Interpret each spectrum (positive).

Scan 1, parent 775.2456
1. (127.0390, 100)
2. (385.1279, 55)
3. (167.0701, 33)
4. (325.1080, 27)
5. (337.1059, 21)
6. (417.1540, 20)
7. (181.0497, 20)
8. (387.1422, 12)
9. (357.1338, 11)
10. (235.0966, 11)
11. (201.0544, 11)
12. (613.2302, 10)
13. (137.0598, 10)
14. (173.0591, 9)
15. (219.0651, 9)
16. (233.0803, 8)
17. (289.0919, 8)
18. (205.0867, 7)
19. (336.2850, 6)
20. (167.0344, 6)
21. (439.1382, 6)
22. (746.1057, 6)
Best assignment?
No annotation. RT = 5.1 min

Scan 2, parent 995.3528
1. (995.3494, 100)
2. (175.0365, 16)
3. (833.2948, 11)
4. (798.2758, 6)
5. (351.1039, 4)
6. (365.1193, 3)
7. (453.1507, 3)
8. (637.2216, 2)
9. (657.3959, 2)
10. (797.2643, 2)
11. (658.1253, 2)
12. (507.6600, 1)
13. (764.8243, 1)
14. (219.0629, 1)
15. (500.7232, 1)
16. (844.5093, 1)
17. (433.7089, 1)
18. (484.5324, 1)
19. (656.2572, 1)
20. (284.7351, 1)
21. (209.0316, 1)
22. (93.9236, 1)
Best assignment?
C48H60NaO21+; most likely C48H60O21 as [M+Na]+. No structure assigned. RT = 5.2 min.
Assigned peaks: 175.0365 C8H8NaO3+; 219.0629 C10H12NaO4+; 351.1039 C15H20NaO8+; 637.2216 C23H41O20+; 798.2758 C40H46O17+•; 995.3494 precursor
Candidates for C48H60O21 [M+Na]+, with the chance of each: COc1cc(C(O)C(CO)Oc2c(OC)cc(C3OCC4C(c5cc(OC)c(OC(CO)C(O)c6ccc(OC7OC(CO)C(O)C(O)C7O)c(OC)c6)c(OC)c5)OCC34)cc2OC)ccc1O (in silico) 8%; COc1cc(C(O)C(CO)Oc2c(OC)cc(C3CC4OC(c5cc(OC)c(OC(CO)C(O)c6ccc(OC7OC(CO)C(O)C(O)C7O)c(OC)c6)c(OC)c5)CC4O3)cc2OC)ccc1O (in silico) 6%; something else 86%

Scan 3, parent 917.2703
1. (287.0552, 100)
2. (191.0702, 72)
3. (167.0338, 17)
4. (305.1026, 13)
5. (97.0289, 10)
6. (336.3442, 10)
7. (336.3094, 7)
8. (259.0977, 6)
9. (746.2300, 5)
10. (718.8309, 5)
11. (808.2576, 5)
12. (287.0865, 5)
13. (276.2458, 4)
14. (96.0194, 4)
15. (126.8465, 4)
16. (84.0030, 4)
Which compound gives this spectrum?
Ion formula C43H49O22+; adduct and structure open. RT = 5.3 min.
Assigned peaks: 97.0289 C5H5O2+; 167.0338 C8H7O4+; 191.0702 C11H11O3+; 259.0977 C15H15O4+; 287.0552 C15H11O6+; 305.1026 C16H17O6+

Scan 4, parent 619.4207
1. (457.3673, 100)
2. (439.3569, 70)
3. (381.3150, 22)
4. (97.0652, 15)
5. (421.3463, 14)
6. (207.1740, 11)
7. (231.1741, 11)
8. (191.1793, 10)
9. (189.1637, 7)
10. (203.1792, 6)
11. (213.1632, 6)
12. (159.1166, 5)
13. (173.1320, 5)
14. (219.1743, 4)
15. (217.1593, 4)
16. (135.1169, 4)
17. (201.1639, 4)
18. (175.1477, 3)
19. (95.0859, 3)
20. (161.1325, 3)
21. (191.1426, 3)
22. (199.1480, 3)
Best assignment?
Ion formula C36H59O8+; adduct and structure open. RT = 5.4 min.
Assigned peaks: 97.0652 C6H9O+; 159.1166 C12H15+; 173.1320 C13H17+; 189.1637 C14H21+; 191.1793 C14H23+; 203.1792 C15H23+; 207.1740 C14H23O+; 213.1632 C16H21+; 219.1743 C15H23O+; 231.1741 C16H23O+; 381.3150 C27H41O+; 421.3463 C30H45O+ (C6H14O7 lost); 439.3569 C30H47O2+ (C6H12O6 lost); 457.3673 C30H49O3+ (C6H10O5 lost)

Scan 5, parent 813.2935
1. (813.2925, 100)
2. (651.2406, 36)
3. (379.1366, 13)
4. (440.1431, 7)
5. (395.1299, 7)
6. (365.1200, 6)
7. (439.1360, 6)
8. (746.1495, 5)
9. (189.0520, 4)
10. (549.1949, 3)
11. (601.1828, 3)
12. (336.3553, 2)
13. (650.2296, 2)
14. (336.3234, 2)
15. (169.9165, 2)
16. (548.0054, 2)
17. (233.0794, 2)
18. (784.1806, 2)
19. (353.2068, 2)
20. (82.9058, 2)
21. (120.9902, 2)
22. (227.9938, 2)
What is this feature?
C39H50NaO17+; most likely C39H50O17 as [M+Na]+. No structure assigned. RT = 5.4 min.
Assigned peaks: 120.9902 C4H2NaO3+; 189.0520 C9H10NaO3+; 233.0794 C11H14NaO4+; 365.1200 C16H22NaO8+; 379.1366 C17H24NaO8+; 439.1360 C22H24NaO8+; 651.2406 C33H40NaO12+ (C6H10O5 lost); 813.2925 precursor
Candidates for C39H50O17 [M+Na]+, with the chance of each: COc1cc(C2OCC3C(c4cc(OC)c(OC(CO)Cc5cc(OC)c(OC6OC(CO)C(O)C(O)C6O)c(OC)c5)c(OC)c4)OCC23)cc(OC)c1O (in silico) 9%; COc1cc(C2OCC3C(c4cc(OC)c(OC(CO)Cc5ccc(OC)c(OC6OC(CO)C(O)C(O)C6O)c5OC)c(OC)c4)OCC23)cc(OC)c1O (in silico) 6%; COc1cc(C2OCC3C(c4cc(OC)c(OC(C)C(O)c5cc(OC)c(OC6OC(CO)C(O)C(O)C6O)c(OC)c5)c(OC)c4)OCC23)cc(OC)c1O (in silico) 4%; something else 81%

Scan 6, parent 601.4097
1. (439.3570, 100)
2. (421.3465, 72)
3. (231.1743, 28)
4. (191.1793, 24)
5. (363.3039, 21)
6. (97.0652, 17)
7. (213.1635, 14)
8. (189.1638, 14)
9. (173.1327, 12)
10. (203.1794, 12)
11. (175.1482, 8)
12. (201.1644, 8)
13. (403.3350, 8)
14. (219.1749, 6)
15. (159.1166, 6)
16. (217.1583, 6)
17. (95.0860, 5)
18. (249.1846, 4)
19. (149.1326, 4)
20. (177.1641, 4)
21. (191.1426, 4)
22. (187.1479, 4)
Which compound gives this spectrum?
Ion formula C36H57O7+; adduct and structure open. RT = 5.4 min.
Assigned peaks: 95.0860 C7H11+; 97.0652 C6H9O+; 149.1326 C11H17+; 159.1166 C12H15+; 173.1327 C13H17+; 175.1482 C13H19+; 177.1641 C13H21+; 189.1638 C14H21+; 191.1793 C14H23+; 201.1644 C15H21+; 203.1794 C15H23+; 213.1635 C16H21+; 217.1583 C15H21O+; 219.1749 C15H23O+; 231.1743 C16H23O+; 249.1846 C16H25O2+; 363.3039 C27H39+; 403.3350 C30H43+ (C6H14O7 lost); 421.3465 C30H45O+ (C6H12O6 lost); 439.3570 C30H47O2+ (C6H10O5 lost)

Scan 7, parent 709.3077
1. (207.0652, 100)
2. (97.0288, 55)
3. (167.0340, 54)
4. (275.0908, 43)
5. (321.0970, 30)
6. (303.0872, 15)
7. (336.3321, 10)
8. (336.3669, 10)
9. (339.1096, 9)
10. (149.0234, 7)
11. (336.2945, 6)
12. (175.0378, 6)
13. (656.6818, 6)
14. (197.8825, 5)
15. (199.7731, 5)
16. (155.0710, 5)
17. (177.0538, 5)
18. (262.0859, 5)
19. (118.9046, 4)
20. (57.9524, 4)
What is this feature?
C35H49O15+; most likely C35H48O15 as [M+H]+. No structure assigned. RT = 5.4 min.
Assigned peaks: 97.0288 C5H5O2+; 149.0234 C8H5O3+; 155.0710 C8H11O3+; 167.0340 C8H7O4+; 207.0652 C11H11O4+; 275.0908 C15H15O5+; 303.0872 C16H15O6+; 321.0970 C16H17O7+
Candidates for C35H48O15 [M+H]+, with the chance of each: COc1cc(C=CC(=O)OCC2(O)COC(OC3C(OC(C)C=CC4C(C)=CC(=O)CC4(C)C)OC(CO)C(O)C3O)C2O)cc(OC)c1O (in silico) 15%; something else 85%

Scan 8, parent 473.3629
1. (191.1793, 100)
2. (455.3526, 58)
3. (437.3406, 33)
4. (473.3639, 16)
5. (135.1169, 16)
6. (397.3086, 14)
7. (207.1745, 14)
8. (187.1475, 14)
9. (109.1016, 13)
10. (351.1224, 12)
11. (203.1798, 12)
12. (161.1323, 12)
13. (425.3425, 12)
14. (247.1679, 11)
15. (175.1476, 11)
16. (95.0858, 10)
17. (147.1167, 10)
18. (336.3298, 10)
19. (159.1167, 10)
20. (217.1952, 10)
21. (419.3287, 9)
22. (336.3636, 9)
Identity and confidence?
Ion formula C30H49O4+; adduct and structure open. RT = 5.4 min.
Assigned peaks: 95.0858 C7H11+; 109.1016 C8H13+; 135.1169 C10H15+; 147.1167 C11H15+; 159.1167 C12H15+; 161.1323 C12H17+; 175.1476 C13H19+; 187.1475 C14H19+; 191.1793 C14H23+; 203.1798 C15H23+; 207.1745 C14H23O+; 217.1952 C16H25+; 397.3086 C27H41O2+ (C3H8O2 lost); 425.3425 C29H45O2+ (CH4O2 lost); 437.3406 C30H45O2+ (2 H2O lost); 455.3526 C30H47O3+ (H2O lost); 473.3639 precursor

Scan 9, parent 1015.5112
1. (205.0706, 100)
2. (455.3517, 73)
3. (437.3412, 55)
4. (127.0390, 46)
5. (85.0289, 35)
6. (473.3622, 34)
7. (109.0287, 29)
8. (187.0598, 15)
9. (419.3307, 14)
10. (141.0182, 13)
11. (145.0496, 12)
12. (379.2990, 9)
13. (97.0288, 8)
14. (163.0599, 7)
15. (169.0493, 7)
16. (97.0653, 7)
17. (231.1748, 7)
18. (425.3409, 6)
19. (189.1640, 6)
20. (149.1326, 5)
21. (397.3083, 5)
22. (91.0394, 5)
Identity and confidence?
C50H79O21+; most likely C50H78O21 as [M+H]+. No structure assigned. RT = 5.5 min.
Assigned peaks: 85.0289 C4H5O2+; 91.0394 C3H7O3+; 97.0288 C5H5O2+; 97.0653 C6H9O+; 109.0287 C6H5O2+; 127.0390 C6H7O3+; 141.0182 C6H5O4+; 145.0496 C6H9O4+; 149.1326 C11H17+; 163.0599 C6H11O5+; 169.0493 C8H9O4+; 187.0598 C8H11O5+; 189.1640 C14H21+; 205.0706 C8H13O6+; 231.1748 C16H23O+; 379.2990 C27H39O+; 419.3307 C30H43O+; 425.3409 C29H45O2+; 437.3412 C30H45O2+; 455.3517 C30H47O3+; 473.3622 C30H49O4+

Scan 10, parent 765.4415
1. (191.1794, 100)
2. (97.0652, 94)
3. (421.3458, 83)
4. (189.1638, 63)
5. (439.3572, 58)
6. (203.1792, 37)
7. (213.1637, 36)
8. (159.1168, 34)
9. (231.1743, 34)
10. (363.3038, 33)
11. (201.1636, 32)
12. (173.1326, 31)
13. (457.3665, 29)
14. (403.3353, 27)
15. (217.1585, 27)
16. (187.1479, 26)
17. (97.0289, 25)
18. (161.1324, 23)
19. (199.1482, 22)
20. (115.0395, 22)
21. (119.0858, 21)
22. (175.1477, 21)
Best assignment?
C41H65O13+; most likely C41H64O13 as [M+H]+. No structure assigned. RT = 5.6 min.
Assigned peaks: 97.0289 C5H5O2+; 97.0652 C6H9O+; 115.0395 C5H7O3+; 119.0858 C9H11+; 159.1168 C12H15+; 161.1324 C12H17+; 173.1326 C13H17+; 175.1477 C13H19+; 187.1479 C14H19+; 189.1638 C14H21+; 191.1794 C14H23+; 199.1482 C15H19+; 201.1636 C15H21+; 203.1792 C15H23+; 213.1637 C16H21+; 217.1585 C15H21O+; 231.1743 C16H23O+; 363.3038 C27H39+; 403.3353 C30H43+; 421.3458 C30H45O+; 439.3572 C30H47O2+; 457.3665 C30H49O3+

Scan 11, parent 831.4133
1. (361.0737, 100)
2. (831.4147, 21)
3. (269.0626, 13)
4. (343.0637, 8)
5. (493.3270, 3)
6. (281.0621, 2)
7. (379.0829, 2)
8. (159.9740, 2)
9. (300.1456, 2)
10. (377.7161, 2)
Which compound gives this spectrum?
C42H64NaO15+; most likely C42H64O15 as [M+Na]+. No structure assigned. RT = 5.7 min.
Assigned peaks: 269.0626 C10H14NaO7+; 343.0637 C12H16NaO10+; 361.0737 C12H18NaO11+; 831.4147 precursor

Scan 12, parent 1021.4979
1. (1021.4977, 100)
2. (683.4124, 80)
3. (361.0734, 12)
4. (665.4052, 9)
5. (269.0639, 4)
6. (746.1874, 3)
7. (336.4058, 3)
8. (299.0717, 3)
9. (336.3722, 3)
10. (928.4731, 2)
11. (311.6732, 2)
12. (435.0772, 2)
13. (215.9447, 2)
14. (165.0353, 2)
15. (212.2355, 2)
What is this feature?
C50H78NaO20+; most likely C50H78O20 as [M+Na]+. No structure assigned. RT = 5.8 min.
Assigned peaks: 269.0639 C10H14NaO7+; 361.0734 C12H18NaO11+; 683.4124 C38H60NaO9+; 1021.4977 precursor

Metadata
Source: Psorothamnus spinosus
Acquired on: Orbitrap Fusion
Setting: botanical garden, adult live plants
Title: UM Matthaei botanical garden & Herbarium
